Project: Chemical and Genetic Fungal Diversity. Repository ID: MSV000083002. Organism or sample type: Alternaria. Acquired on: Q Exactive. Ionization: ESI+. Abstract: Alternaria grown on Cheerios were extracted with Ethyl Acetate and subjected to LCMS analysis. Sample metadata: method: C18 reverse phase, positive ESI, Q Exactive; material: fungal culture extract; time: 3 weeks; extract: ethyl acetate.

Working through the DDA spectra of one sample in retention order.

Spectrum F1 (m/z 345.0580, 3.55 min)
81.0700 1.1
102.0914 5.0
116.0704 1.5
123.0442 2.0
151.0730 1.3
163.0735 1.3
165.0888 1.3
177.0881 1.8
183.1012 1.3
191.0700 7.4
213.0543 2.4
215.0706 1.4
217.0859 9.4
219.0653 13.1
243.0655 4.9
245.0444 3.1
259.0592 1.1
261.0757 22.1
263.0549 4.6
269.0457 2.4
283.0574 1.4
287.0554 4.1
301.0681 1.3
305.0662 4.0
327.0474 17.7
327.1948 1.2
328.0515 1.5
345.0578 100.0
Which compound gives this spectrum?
C15H14NaO8+; most likely C15H14O8 as [M+Na]+. No structure assigned. Confidence 0.73.
Peak formulas, by exact mass: 345.0578 C15H14NaO8+ precursor; 327.0474 C15H12NaO7+ loss of H2O; 305.0662 C15H13O7+ loss of HNaO; 301.0681 C14H14NaO6+ loss of CO2; 287.0554 C15H11O6+ loss of H3NaO2; 283.0574 C14H12NaO5+ loss of CH2O3; 263.0549 C13H11O6+ loss of C2H3NaO2; 261.0757 C14H13O5+ loss of CHNaO3; 259.0592 C14H11O5+ loss of CH3NaO3; 245.0444 C13H9O5+ loss of C2H5NaO3; 243.0655 C14H11O4+ loss of CH3NaO4; 219.0653 C12H11O4+ loss of C3H3NaO4; 217.0859 C13H13O3+ loss of C2HNaO5; 215.0706 C13H11O3+ loss of C2H3NaO5; 213.0543 C13H9O3+ loss of C2H5NaO5; 191.0700 C11H11O3+ loss of C4H3NaO5; 123.0442 C7H7O2+; 81.0700 C6H9+
Ranked candidates for C15H14O8 [M+Na]+: COc1cc(O)c(C(=O)O)c(C2=CC(=O)OC2(C)CC(=O)O)c1, p=0.27; Altenuic acid IV, COc1cc(O)c(C(=O)O)c(C(=CC(=O)O)C(C)=CC(=O)O)c1, p=0.12; COc1cc(O)c2c(c1)C(=CC(=O)O)C(C)(CC(=O)O)OC2=O, p=0.03; something else, p=0.58

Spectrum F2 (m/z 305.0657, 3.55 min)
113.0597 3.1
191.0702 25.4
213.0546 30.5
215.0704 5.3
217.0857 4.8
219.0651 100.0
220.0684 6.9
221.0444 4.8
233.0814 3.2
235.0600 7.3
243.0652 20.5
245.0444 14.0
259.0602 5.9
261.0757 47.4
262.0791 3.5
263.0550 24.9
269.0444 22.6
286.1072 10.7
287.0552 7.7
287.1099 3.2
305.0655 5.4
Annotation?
The ion is C15H13O7+. Confidence 1.00.
Peak formulas, by exact mass: 305.0655 C15H13O7+ precursor; 287.0552 C15H11O6+ loss of H2O; 269.0444 C15H9O5+ loss of 2 H2O; 263.0550 C13H11O6+ loss of C2H2O; 261.0757 C14H13O5+ loss of CO2; 259.0602 C14H11O5+ loss of CH2O2; 245.0444 C13H9O5+ loss of C2H4O2; 243.0652 C14H11O4+ loss of CH2O3; 235.0600 C12H11O5+ loss of C3H2O2; 221.0444 C11H9O5+ loss of C4H4O2; 219.0651 C12H11O4+ loss of C3H2O3; 217.0857 C13H13O3+ loss of C2O4; 215.0704 C13H11O3+ loss of C2H2O4; 213.0546 C13H9O3+ loss of C2H4O4; 191.0702 C11H11O3+ loss of C4H2O4

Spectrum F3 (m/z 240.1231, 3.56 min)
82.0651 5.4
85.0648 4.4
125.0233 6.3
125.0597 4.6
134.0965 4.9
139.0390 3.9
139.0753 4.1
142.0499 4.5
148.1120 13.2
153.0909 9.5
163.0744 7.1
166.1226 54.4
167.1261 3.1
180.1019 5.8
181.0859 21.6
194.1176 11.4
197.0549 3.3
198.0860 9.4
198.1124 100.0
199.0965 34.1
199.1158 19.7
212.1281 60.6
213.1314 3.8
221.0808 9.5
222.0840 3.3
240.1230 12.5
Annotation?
The ion is C12H18NO4+. Confidence 0.99.
Peak formulas, by exact mass: 240.1230 C12H18NO4+ precursor; 212.1281 C11H18NO3+ loss of CO; 199.0965 C10H15O4+ loss of C2H3N; 198.1124 C10H16NO3+ loss of C2H2O; 194.1176 C11H16NO2+ loss of CH2O2; 181.0859 C10H13O3+ loss of C2H5NO; 180.1019 C10H14NO2+ loss of C2H4O2; 166.1226 C10H16NO+ loss of C2H2O3; 163.0744 C10H11O2+ loss of C2H7NO2; 153.0909 C9H13O2+ loss of C3H5NO2; 148.1120 C10H14N+ loss of C2H4O4; 142.0499 C6H8NO3+ loss of C6H10O; 139.0753 C8H11O2+ loss of C4H7NO2; 134.0965 C9H12N+ loss of C3H6O4; 125.0597 C7H9O2+ loss of C5H9NO2; 125.0233 C6H5O3+ loss of C6H13NO; 85.0648 C5H9O+ loss of C7H9NO3; 82.0651 C5H8N+ loss of C7H10O4

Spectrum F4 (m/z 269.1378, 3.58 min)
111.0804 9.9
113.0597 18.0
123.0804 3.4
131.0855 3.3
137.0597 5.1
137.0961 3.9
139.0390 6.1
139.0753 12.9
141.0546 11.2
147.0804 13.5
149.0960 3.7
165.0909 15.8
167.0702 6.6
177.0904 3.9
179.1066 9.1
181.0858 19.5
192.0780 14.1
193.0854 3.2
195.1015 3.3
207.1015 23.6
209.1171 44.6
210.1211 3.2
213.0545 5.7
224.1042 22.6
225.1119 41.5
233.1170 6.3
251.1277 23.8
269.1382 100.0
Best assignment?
The ion is C14H21O5+. Confidence 1.00.
Peak formulas, by exact mass: 269.1382 C14H21O5+ precursor; 251.1277 C14H19O4+ loss of H2O; 233.1170 C14H17O3+ loss of 2 H2O; 225.1119 C12H17O4+ loss of C2H4O; 224.1042 C12H16O4+•; 209.1171 C12H17O3+ loss of C2H4O2; 207.1015 C12H15O3+ loss of C2H6O2; 195.1015 C11H15O3+ loss of C3H6O2; 193.0854 C11H13O3+ loss of C3H8O2; 192.0780 C11H12O3+•; 181.0858 C10H13O3+ loss of C4H8O2; 179.1066 C11H15O2+ loss of C3H6O3; 177.0904 C11H13O2+ loss of C3H8O3; 167.0702 C9H11O3+ loss of C5H10O2; 165.0909 C10H13O2+ loss of C4H8O3; 149.0960 C10H13O+ loss of C4H8O4; 147.0804 C10H11O+ loss of C4H10O4; 141.0546 C7H9O3+ loss of C7H12O2; 139.0753 C8H11O2+ loss of C6H10O3; 139.0390 C7H7O3+ loss of C7H14O2; 137.0961 C9H13O+ loss of C5H8O4; 137.0597 C8H9O2+ loss of C6H12O3; 131.0855 C10H11+ loss of C4H10O5; 123.0804 C8H11O+ loss of C6H10O4; 113.0597 C6H9O2+ loss of C8H12O3; 111.0804 C7H11O+ loss of C7H10O4

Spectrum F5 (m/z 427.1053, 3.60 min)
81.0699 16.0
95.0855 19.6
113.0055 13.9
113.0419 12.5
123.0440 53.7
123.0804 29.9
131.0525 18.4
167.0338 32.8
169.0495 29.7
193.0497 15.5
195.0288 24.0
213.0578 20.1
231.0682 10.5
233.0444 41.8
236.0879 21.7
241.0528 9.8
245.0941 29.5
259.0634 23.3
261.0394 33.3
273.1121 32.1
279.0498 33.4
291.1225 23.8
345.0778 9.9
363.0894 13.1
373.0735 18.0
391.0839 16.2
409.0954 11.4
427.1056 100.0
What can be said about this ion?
C19H23O9S+; most likely C19H22O9S as [M+H]+. No structure assigned. Confidence 0.96.
Peak formulas, by exact mass: 427.1056 C19H23O9S+ precursor; 409.0954 C19H21O8S+ loss of H2O; 391.0839 C19H19O7S+ loss of 2 H2O; 373.0735 C19H17O6S+ loss of 3 H2O; 363.0894 C18H19O6S+ loss of CH2O2 + H2O; 291.1225 C16H19O5+ loss of C3H4O4S; 279.0498 C13H11O7+ loss of C6H12O2S; 273.1121 C16H17O4+ loss of C3H6O5S; 261.0394 C13H9O6+ loss of C6H14O3S; 259.0634 C11H15O5S+ loss of C8H8O4; 241.0528 C11H13O4S+ loss of C8H10O5; 233.0444 C12H9O5+ loss of C7H14O4S; 231.0682 C10H15O4S+ loss of C9H8O5; 213.0578 C10H13O3S+; 195.0288 C9H7O5+; 193.0497 C10H9O4+; 169.0495 C8H9O4+; 167.0338 C8H7O4+; 131.0525 C6H11OS+; 123.0804 C8H11O+; 123.0440 C7H7O2+; 113.0419 C6H9S+; 113.0055 C5H5OS+; 95.0855 C7H11+; 81.0699 C6H9+
Ranked candidates for C19H22O9S [M+H]+: Cyclosulfoxicurvularin, CC1CCCC2C(C(=O)c3c(O)cc(O)cc3CC(=O)O1)C(O)(C(=O)O)C[S+]2[O-], p=0.20; something else, p=0.80

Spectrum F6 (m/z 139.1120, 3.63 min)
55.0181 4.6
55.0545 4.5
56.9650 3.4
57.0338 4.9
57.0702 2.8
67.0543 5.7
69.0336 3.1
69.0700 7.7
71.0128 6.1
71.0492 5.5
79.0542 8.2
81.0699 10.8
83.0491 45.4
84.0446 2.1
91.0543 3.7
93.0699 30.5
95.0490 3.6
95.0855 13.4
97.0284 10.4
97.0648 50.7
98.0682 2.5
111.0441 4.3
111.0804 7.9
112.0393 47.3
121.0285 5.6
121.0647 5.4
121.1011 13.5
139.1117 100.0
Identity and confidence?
The ion is C9H15O+. Confidence 1.00.
Peak formulas, by exact mass: 139.1117 C9H15O+ precursor; 121.1011 C9H13+ loss of H2O; 111.0804 C7H11O+ loss of C2H4; 97.0648 C6H9O+ loss of C3H6; 95.0855 C7H11+ loss of C2H4O; 95.0490 C6H7O+ loss of C3H8; 93.0699 C7H9+ loss of C2H6O; 91.0543 C7H7+ loss of C2H8O; 83.0491 C5H7O+ loss of C4H8; 81.0699 C6H9+ loss of C3H6O; 79.0542 C6H7+ loss of C3H8O; 71.0492 C4H7O+ loss of C5H8; 69.0700 C5H9+ loss of C4H6O; 69.0336 C4H5O+ loss of C5H10; 67.0543 C5H7+ loss of C4H8O; 57.0702 C4H9+ loss of C5H6O; 57.0338 C3H5O+ loss of C6H10; 55.0545 C4H7+ loss of C5H8O; 55.0181 C3H3O+ loss of C6H12
Ranked candidates for C9H14O [M+H]+: 2,4-Nonadienal, CCCCC=CC=CC=O, p=0.25; something else, p=0.75

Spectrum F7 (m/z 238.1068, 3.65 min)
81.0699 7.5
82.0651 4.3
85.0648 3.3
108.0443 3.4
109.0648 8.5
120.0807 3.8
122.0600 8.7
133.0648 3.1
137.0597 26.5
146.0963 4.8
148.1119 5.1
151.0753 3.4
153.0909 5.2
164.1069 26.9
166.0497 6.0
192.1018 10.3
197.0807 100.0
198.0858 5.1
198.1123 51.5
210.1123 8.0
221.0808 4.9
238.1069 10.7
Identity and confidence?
The ion is C12H16NO4+. Confidence 0.95.
Peak formulas, by exact mass: 238.1069 C12H16NO4+ precursor; 221.0808 C12H13O4+ loss of NH3; 210.1123 C11H16NO3+ loss of CO; 197.0807 C10H13O4+ loss of C2H3N; 192.1018 C11H14NO2+ loss of CH2O2; 166.0497 C8H8NO3+ loss of C4H8O; 164.1069 C10H14NO+ loss of C2H2O3; 153.0909 C9H13O2+ loss of C3H3NO2; 148.1119 C10H14N+ loss of C2H2O4; 146.0963 C10H12N+ loss of C2H4O4; 137.0597 C8H9O2+ loss of C4H7NO2; 122.0600 C7H8NO+ loss of C5H8O3; 109.0648 C7H9O+ loss of C5H7NO3; 82.0651 C5H8N+ loss of C7H8O4; 81.0699 C6H9+ loss of C6H7NO4

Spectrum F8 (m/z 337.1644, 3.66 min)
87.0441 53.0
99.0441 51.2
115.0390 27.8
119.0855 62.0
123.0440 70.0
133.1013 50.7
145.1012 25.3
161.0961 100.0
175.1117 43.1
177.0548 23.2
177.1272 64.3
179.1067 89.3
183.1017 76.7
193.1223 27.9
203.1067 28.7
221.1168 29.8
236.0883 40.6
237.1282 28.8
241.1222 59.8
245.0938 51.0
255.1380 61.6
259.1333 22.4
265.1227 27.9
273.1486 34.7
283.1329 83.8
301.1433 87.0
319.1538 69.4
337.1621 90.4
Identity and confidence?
No annotation.

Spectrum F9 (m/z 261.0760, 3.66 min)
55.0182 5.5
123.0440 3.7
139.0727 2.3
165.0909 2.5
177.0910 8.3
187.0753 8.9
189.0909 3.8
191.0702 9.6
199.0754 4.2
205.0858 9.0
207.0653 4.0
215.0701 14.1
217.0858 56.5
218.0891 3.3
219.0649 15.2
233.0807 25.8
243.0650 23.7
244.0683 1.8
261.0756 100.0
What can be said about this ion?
C14H13O5+; most likely C14H12O5 as [M+H]+. No structure assigned. Confidence 0.88.
Peak formulas, by exact mass: 261.0756 C14H13O5+ precursor; 243.0650 C14H11O4+ loss of H2O; 233.0807 C13H13O4+ loss of CO; 219.0649 C12H11O4+ loss of C2H2O; 217.0858 C13H13O3+ loss of CO2; 215.0701 C13H11O3+ loss of CH2O2; 207.0653 C11H11O4+ loss of C3H2O; 205.0858 C12H13O3+ loss of C2O2; 199.0754 C13H11O2+ loss of CH2O3; 191.0702 C11H11O3+ loss of C3H2O2; 189.0909 C12H13O2+ loss of C2O3; 187.0753 C12H11O2+ loss of C2H2O3; 177.0910 C11H13O2+ loss of C3O3; 123.0440 C7H7O2+ loss of C7H6O3; 55.0182 C3H3O+
Ranked candidates: 1-deoxyrubralactone, COc1cc(O)c2c(=O)oc3c(c2c1)C(C)CC3=O as [M+H]+, p=0.19; Alternarienonic acid, COc1cc(O)c(C(=O)O)c(C2=C(C)CC(O)C2=O)c1 as [M+H-H2O]+, p=0.07; something else, p=0.74

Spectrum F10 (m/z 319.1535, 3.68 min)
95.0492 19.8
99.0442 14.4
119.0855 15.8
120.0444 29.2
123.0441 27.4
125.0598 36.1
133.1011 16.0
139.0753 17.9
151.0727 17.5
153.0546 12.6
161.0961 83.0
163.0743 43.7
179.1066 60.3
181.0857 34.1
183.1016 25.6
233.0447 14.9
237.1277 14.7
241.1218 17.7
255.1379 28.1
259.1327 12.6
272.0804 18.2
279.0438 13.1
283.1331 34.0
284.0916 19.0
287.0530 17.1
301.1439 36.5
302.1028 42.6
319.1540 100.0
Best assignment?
The ion is C18H23O5+. Confidence 0.94.
Peak formulas, by exact mass: 319.1540 C18H23O5+ precursor; 301.1439 C18H21O4+ loss of H2O; 283.1331 C18H19O3+ loss of 2 H2O; 259.1327 C16H19O3+ loss of C2H4O2; 255.1379 C17H19O2+ loss of CH2O2 + H2O; 241.1218 C16H17O2+ loss of C2H6O3; 237.1277 C17H17O+ loss of CH6O4; 233.0447 C12H9O5+ loss of C6H14; 183.1016 C10H15O3+ loss of C8H8O2; 181.0857 C10H13O3+ loss of C8H10O2; 179.1066 C11H15O2+ loss of C7H8O3; 161.0961 C11H13O+ loss of C7H10O4; 153.0546 C8H9O3+ loss of C10H14O2; 139.0753 C8H11O2+ loss of C10H12O3; 133.1011 C10H13+ loss of C8H10O5; 125.0598 C7H9O2+ loss of C11H14O3; 123.0441 C7H7O2+ loss of C11H16O3; 119.0855 C9H11+; 99.0442 C5H7O2+; 95.0492 C6H7O+
Ranked candidates for C18H22O5 [M+H]+: Laurycolactone A, CC1=CC(=O)C2(C)C1CC(=O)C1(C)C3C(=O)OC(C3C)C(O)C21, p=0.20; Eurycolactone D, CC1CC(=O)C2(C)C1=CC(=O)C1(C)C3C(=O)OC(C3C)C(O)C21, p=0.14; CC12CC(c3ccoc3)OC(=O)C1CCC1C(=O)CCC(O)C12, p=0.03; something else, p=0.63

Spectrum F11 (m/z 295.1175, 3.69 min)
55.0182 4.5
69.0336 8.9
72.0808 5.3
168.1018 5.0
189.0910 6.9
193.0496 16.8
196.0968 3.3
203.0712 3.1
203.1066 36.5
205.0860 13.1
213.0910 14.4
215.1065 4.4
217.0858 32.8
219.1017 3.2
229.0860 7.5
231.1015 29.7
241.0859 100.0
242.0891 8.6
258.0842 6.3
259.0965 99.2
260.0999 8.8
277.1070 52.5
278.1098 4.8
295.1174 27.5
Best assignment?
The ion is C15H19O6+. Confidence 1.00.
Peak formulas, by exact mass: 295.1174 C15H19O6+ precursor; 277.1070 C15H17O5+ loss of H2O; 259.0965 C15H15O4+ loss of 2 H2O; 241.0859 C15H13O3+ loss of 3 H2O; 231.1015 C14H15O3+ loss of CH2O2 + H2O; 229.0860 C14H13O3+ loss of CH6O3; 217.0858 C13H13O3+ loss of C2H6O3; 215.1065 C14H15O2+ loss of CH4O4; 213.0910 C14H13O2+ loss of CH6O4; 205.0860 C12H13O3+ loss of C3H6O3; 203.1066 C13H15O2+ loss of C2H4O4; 193.0496 C10H9O4+ loss of C5H10O2; 189.0910 C12H13O2+ loss of C3H6O4; 69.0336 C4H5O+; 55.0182 C3H3O+

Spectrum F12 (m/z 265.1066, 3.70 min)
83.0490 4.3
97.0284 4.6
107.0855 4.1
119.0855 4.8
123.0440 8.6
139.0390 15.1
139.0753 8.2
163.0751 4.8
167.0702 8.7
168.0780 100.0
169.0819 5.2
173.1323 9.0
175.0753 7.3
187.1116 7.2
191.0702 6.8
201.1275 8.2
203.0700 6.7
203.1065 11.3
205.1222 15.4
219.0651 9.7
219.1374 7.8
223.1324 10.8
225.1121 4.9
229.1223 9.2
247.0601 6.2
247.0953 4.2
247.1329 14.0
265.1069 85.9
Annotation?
The ion is C14H17O5+. Confidence 0.98.
Peak formulas, by exact mass: 265.1069 C14H17O5+ precursor; 219.0651 C12H11O4+ loss of C2H6O; 203.1065 C13H15O2+ loss of CH2O3; 203.0700 C12H11O3+ loss of C2H6O2; 191.0702 C11H11O3+ loss of C3H6O2; 187.1116 C13H15O+ loss of CH2O4; 175.0753 C11H11O2+ loss of C3H6O3; 168.0780 C9H12O3+•; 167.0702 C9H11O3+ loss of C5H6O2; 163.0751 C10H11O2+ loss of C4H6O3; 139.0753 C8H11O2+ loss of C6H6O3; 139.0390 C7H7O3+ loss of C7H10O2; 123.0440 C7H7O2+ loss of C7H10O3; 119.0855 C9H11+ loss of C5H6O5; 107.0855 C8H11+ loss of C6H6O5; 97.0284 C5H5O2+ loss of C9H12O3; 83.0490 C5H7O+ loss of C9H10O4
